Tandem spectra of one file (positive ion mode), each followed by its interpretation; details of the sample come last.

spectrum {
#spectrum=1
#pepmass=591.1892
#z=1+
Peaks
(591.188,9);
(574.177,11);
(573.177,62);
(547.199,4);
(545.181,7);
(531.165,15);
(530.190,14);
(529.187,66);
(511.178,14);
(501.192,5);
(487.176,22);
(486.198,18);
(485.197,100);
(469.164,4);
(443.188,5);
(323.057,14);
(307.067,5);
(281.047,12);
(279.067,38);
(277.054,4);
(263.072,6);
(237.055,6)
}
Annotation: Not annotated.

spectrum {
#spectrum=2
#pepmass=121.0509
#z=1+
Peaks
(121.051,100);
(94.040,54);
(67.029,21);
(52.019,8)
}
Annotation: Level 2: Purine | C5H4N4 | [M+H]+ | c1ncc2nc[nH]c2n1. Belongs to Organoheterocyclic compounds > Imidazopyrimidines.
Peaks:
  52.019 C3H2N+
  67.029 C3H3N2+
  94.040 C4H4N3+
  121.051 precursor

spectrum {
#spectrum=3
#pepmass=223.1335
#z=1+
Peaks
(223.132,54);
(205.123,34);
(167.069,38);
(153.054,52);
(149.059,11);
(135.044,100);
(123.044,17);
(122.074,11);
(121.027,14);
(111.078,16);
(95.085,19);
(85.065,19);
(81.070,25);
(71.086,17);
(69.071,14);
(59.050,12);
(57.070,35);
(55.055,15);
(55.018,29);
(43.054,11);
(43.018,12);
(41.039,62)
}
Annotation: Ion formula C13H19O3+; adduct and structure open. Confidence 0.99.
Peaks:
  41.039 C3H5+
  43.018 C2H3O+
  43.054 C3H7+
  55.018 C3H3O+
  57.070 C4H9+
  59.050 C3H7O+
  69.071 C5H9+
  71.086 C5H11+
  81.070 C6H9+
  85.065 C5H9O+
  95.085 C7H11+
  123.044 C7H7O2+
  135.044 C8H7O2+
  149.059 C9H9O2+
  153.054 C8H9O3+
  167.069 C9H11O3+
  223.132 precursor

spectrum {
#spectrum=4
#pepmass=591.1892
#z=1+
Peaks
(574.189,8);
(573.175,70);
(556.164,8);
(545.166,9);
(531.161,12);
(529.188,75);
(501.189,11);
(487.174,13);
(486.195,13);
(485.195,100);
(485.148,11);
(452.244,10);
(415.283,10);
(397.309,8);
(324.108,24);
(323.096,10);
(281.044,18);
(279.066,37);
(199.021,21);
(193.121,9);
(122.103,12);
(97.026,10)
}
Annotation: Formula only (level 4): C25H28ClFN8O6, [M+H]+.
Peaks:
  485.148 C23H23ClFN6O3+
  485.195 C23H26FN6O5+
  501.189 C23H26FN6O6+
  529.188 C24H27ClFN8O3+
  531.161 C23H26ClN7O6+•
  545.166 C23H26ClN8O6+
  573.175 C25H27ClFN8O5+

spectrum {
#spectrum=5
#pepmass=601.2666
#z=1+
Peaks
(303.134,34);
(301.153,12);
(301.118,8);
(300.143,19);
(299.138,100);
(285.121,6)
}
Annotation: Ion formula C33H37N4O7+; adduct and structure open. Likely class: Tetrapyrroles and derivatives. Confidence 0.95.
Peaks:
  299.138 C17H19N2O3+
  301.118 C16H17N2O4+
  301.153 C14H23NO6+•
  303.134 C16H19N2O4+

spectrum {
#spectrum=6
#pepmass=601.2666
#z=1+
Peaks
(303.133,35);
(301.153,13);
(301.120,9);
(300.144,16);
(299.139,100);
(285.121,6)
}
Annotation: Ion formula C33H37N4O7+; adduct and structure open. Confidence 0.95.
Peaks:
  299.139 C17H19N2O3+
  301.153 C14H23NO6+•
  303.133 C16H19N2O4+

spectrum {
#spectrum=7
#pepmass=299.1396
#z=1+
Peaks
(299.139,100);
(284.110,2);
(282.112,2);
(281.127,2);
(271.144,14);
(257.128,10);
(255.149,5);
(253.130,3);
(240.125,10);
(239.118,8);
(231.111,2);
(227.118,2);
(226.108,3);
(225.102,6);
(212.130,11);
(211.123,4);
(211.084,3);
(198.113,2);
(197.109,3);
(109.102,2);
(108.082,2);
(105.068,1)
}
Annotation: The ion is best explained as C17H19N2O3+. Co-elutes with scan 5, which gives this ion as a fragment: possibly formed in the source.
Peaks:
  109.102 C8H13+
  211.123 C14H15N2+
  212.130 C14H16N2+•
  225.102 C14H13N2O+
  227.118 C14H15N2O+
  239.118 C15H15N2O+
  240.125 C15H16N2O+•
  255.149 C16H19N2O+
  257.128 C15H17N2O2+
  271.144 C16H19N2O2+
  282.112 C17H16NO3+
  299.139 precursor

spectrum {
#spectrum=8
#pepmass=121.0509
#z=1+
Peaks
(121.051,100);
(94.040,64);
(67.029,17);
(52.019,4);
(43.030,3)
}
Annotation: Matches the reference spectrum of Purine. Formula C5H4N4, ion [M+H]+, structure c1ncc2nc[nH]c2n1.
Peaks:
  52.019 C3H2N+
  67.029 C3H3N2+
  94.040 C4H4N3+
  121.051 precursor

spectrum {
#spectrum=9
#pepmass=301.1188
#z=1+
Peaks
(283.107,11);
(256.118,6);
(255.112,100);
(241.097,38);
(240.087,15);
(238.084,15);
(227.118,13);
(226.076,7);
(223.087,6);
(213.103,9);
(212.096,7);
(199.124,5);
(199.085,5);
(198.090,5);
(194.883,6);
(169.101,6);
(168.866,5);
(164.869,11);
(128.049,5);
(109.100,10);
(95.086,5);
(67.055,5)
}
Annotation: Ion formula C16H17N2O4+; adduct and structure open. Confidence 0.96.
Peaks:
  67.055 C5H7+
  95.086 C7H11+
  128.049 C9H6N+
  169.101 C13H13+
  223.087 C14H11N2O+
  227.118 C14H15N2O+
  241.097 C14H13N2O2+
  255.112 C15H15N2O2+
  283.107 C16H15N2O3+

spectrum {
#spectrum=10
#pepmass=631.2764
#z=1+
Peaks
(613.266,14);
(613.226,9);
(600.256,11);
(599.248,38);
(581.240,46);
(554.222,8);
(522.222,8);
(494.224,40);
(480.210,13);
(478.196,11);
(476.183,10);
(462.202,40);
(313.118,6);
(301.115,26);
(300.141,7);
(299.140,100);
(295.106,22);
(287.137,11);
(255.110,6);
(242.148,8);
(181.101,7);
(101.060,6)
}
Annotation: Likely formula C34H38N4O8 ([M+H]+, ion C34H39N4O8+). Likely class: Tetrapyrroles and derivatives. Confidence 0.91.
Peaks:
  101.060 C5H9O2+
  181.101 C14H13+
  299.140 C17H19N2O3+
  301.115 C13H19NO7+•
  313.118 C17H17N2O4+
  462.202 C26H28N3O5+
  478.196 C26H28N3O6+
  522.222 C28H32N3O7+
  581.240 C33H33N4O6+
  599.248 C33H35N4O7+
  600.256 C33H36N4O7+•
  613.266 C34H37N4O7+

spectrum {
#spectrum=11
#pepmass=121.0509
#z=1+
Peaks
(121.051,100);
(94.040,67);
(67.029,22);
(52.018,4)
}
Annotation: [M+H]+, C5H4N4, c1ncc2nc[nH]c2n1, Purine [level 2]. (Organoheterocyclic compounds / Imidazopyrimidines).
Peaks:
  52.018 C3H2N+
  67.029 C3H3N2+
  94.040 C4H4N3+
  121.051 precursor

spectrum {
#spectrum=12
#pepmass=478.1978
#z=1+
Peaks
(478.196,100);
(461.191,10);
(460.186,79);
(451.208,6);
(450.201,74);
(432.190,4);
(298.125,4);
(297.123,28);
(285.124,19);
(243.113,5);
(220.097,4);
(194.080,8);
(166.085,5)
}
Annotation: Ion formula C26H28N3O6+; adduct and structure open. Likely class: Tetrapyrroles and derivatives. Confidence 1.00.
Peaks:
  166.085 C9H12NO2+
  220.097 C12H14NO3+
  243.113 C14H15N2O2+
  285.124 C16H17N2O3+
  297.123 C17H17N2O3+
  432.190 C25H26N3O4+
  450.201 C25H28N3O5+
  460.186 C26H26N3O5+
  478.196 precursor
Possible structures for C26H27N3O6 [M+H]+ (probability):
  C=CC1=C(C)C(=O)N=C1C=c1[nH]c(=Cc2[nH]c(C=O)c(C)c2CCC(=O)O)c(CCC(=O)O)c1C (in silico) 6%
  C=CC1=C(C)C(C=c2[nH]c(=Cc3[nH]c(C=O)c(C)c3CCC(=O)O)c(CCC(=O)O)c2C)=NC1=O (in silico) 6%
  none of these 88%

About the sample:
Species: Homo sapiens
MS platform: 6545 Q-TOF LC/MS
Dose: 15 uL injection
Dataset: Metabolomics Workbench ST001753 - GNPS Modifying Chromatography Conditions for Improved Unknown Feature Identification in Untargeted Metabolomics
